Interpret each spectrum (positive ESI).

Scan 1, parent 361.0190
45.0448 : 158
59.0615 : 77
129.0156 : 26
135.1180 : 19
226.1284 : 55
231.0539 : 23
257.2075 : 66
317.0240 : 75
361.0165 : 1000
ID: Unassigned.

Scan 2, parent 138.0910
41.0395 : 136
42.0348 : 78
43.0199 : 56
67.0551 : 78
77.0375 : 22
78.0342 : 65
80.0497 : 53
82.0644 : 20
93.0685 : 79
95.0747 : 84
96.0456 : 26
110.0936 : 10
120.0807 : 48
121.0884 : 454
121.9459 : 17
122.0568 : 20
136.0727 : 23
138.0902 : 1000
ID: Ion C8H12NO+, likely [M+H]+ of C8H11NO; structure open.
Annotated peaks: 41.0395 C3H5+ (loss of C5H7NO); 42.0348 C2H4N+ (loss of C6H8O); 67.0551 C5H7+ (loss of C3H5NO); 77.0375 C6H5+ (loss of C2H7NO); 78.0342 C5H4N+ (loss of C3H8O); 80.0497 C5H6N+ (loss of C3H6O); 82.0644 C5H8N+ (loss of C3H4O); 120.0807 C8H10N+ (loss of H2O); 121.0884 C8H11N+•; 138.0902 precursor
Possible structures (probability): 2,4,6-Trimethylpyridine 1-oxide, Cc1cc(C)[n+]([O-])c(C)c1 as [M+H]+ (25%); 1-hydroxy-2,4,5-trimethylpyridin-1-ium, Cc1cc(C)[n+](O)cc1C as [M]+ (13%); 1-hydroxy-2,3,6-trimethylpyridin-1-ium, Cc1ccc(C)[n+](O)c1C as [M]+ (9%); 1-hydroxy-2,3,4-trimethylpyridin-1-ium, Cc1cc[n+](O)c(C)c1C as [M]+ (7%); 2,3,5-trimethyl-1-oxidopyridin-1-ium, Cc1cc(C)c(C)[n+]([O-])c1 as [M+H]+ (4%); other (42%)

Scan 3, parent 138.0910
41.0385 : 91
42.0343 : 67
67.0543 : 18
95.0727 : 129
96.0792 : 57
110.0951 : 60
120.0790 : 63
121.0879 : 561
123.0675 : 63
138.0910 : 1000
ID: Ion C8H12NO+, likely [M+H]+ of C8H11NO; structure open.
Annotated peaks: 41.0385 C3H5+ (loss of C5H7NO); 42.0343 C2H4N+ (loss of C6H8O); 110.0951 C7H12N+ (loss of CO); 121.0879 C8H11N+•; 123.0675 C7H9NO+•; 138.0910 precursor
Possible structures (probability): 2,4,6-Trimethylpyridine 1-oxide, Cc1cc(C)[n+]([O-])c(C)c1 as [M+H]+ (25%); 1-hydroxy-2,4,5-trimethylpyridin-1-ium, Cc1cc(C)[n+](O)cc1C as [M]+ (13%); 1-hydroxy-2,3,6-trimethylpyridin-1-ium, Cc1ccc(C)[n+](O)c1C as [M]+ (9%); 1-hydroxy-2,3,4-trimethylpyridin-1-ium, Cc1cc[n+](O)c(C)c1C as [M]+ (7%); 2,3,5-trimethyl-1-oxidopyridin-1-ium, Cc1cc(C)c(C)[n+]([O-])c1 as [M+H]+ (4%); other (42%)

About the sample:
Sample origin: Homo sapiens
Instrument: 6545 Q-TOF LC/MS
Study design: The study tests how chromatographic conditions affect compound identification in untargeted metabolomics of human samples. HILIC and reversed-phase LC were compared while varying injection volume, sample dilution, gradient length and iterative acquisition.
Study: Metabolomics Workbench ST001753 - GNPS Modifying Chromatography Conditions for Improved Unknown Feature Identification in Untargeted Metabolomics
Tags: GNPS
